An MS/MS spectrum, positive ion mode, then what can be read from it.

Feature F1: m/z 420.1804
306.0757 ... 6 C18H12NO4+;
336.0866 ... 19 C19H14NO5+ (loss of C6H12);
350.1026 ... 9 C20H16NO5+ (loss of C5H10);
351.1101 ... 100 C20H17NO5+•;
352.1175 ... 7 C20H18NO5+ (loss of C5H8);
360.1239 ... 3;
362.1013 ... 5;
376.1177 ... 2;
420.1807 ... 53 C25H26NO5+ precursor
Result: Formula only (level 4): ion C25H26NO5+; adduct uncertain. Energy setting: 27.5.

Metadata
Organism listed for the study: Astragalus membranaceus
Instrument: Q Exactive
Study: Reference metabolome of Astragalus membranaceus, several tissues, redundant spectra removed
